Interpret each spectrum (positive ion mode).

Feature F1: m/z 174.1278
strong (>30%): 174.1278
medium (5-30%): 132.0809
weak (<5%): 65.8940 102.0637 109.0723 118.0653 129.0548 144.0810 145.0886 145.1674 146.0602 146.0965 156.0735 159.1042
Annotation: Likely formula C12H15N ([M+H]+, ion C12H16N+). Likely class: Quinolines and derivatives. tR 134 s.
Peaks: 118.0653: C8H8N+ (loss of C4H8); 132.0809: C9H10N+ (loss of C3H6); 144.0810: C10H10N+ (loss of C2H6); 145.0886: C10H11N+•; 146.0965: C10H12N+ (loss of C2H4); 159.1042: C11H13N+•; 174.1278: precursor
Structure candidates for C12H15N [M+H]+, most likely first: 2,2,4-Trimethyl-1,2-dihydroquinoline, CC1=CC(C)(C)Nc2ccccc21 0.29; not listed 0.71

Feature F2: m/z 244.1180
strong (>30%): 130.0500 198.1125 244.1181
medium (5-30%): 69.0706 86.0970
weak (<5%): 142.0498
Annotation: Ion formula C11H18NO5+; adduct and structure open. Likely class: Carboxylic acids and derivatives. tR 202 s.
Peaks: 69.0706: C5H9+ (loss of C6H9NO5); 86.0970: C5H12N+ (loss of C6H6O5); 130.0500: C5H8NO3+ (loss of C6H10O2); 142.0498: C6H8NO3+ (loss of C5H10O2); 198.1125: C10H16NO3+ (loss of CH2O2); 244.1181: precursor

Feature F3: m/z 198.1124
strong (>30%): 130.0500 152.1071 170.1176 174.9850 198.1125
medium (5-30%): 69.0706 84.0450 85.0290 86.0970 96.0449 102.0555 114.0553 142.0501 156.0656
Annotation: Ion formula C10H16NO3+; adduct and structure open. Likely class: Carboxylic acids and derivatives. tR 199 s.
Peaks: 69.0706: C5H9+ (loss of C5H7NO3); 84.0450: C4H6NO+ (loss of C6H10O2); 85.0290: C4H5O2+ (loss of C6H11NO); 86.0970: C5H12N+ (loss of C5H4O3); 96.0449: C5H6NO+ (loss of C5H10O2); 102.0555: C4H8NO2+ (loss of C6H8O); 114.0553: C5H8NO2+ (loss of C5H8O); 130.0500: C5H8NO3+ (loss of C5H8); 142.0501: C6H8NO3+ (loss of C4H8); 152.1071: C9H14NO+ (loss of CH2O2); 156.0656: C7H10NO3+ (loss of C3H6); 170.1176: C9H16NO2+ (loss of CO); 198.1125: precursor

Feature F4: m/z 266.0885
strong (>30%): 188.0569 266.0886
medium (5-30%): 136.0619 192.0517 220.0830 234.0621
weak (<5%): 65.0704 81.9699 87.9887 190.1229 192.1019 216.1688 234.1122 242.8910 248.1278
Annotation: Likely formula C10H11N5O4 ([M+H]+, ion C10H12N5O4+). Likely class: Carboxylic acids and derivatives. tR 115 s.
Peaks: 136.0619: C5H6N5+ (loss of C5H6O4); 188.0569: C8H6N5O+ (loss of C2H6O3); 192.0517: C7H6N5O2+ (loss of C3H6O2); 220.0830: C9H10N5O2+ (loss of CH2O2); 234.0621: C9H8N5O3+ (loss of CH4O); 266.0886: precursor
Structure candidates for C10H11N5O4 [M+H]+, most likely first: COC(=O)CC(Nc1ncnc2nc[nH]c12)C(=O)O (in silico) 0.10; 2-(7H-purin-6-ylamino)pentanedioic acid, O=C(O)CCC(Nc1ncnc2nc[nH]c12)C(=O)O 0.04; not listed 0.86

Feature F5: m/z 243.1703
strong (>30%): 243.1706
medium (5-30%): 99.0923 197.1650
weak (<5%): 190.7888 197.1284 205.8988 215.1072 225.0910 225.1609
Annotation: Ion formula C12H23N2O3+; adduct and structure open. tR 169 s.
Peaks: 99.0923: C5H11N2+ (loss of C7H12O3); 197.1284: C10H17N2O2+ (loss of C2H6O); 197.1650: C11H21N2O+ (loss of CH2O2); 225.1609: C12H21N2O2+ (loss of H2O); 243.1706: precursor

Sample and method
Listed for the study as a whole: Synechococcus, environmental samples
Instrument: Orbitrap QExactive HF
Study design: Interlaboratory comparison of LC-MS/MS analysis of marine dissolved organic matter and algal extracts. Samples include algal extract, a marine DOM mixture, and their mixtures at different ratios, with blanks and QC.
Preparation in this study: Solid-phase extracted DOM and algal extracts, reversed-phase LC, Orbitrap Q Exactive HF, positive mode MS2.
This injection: material: algal extract
Dataset: DOM Interlab-LCMS 2021 - lab15
Repository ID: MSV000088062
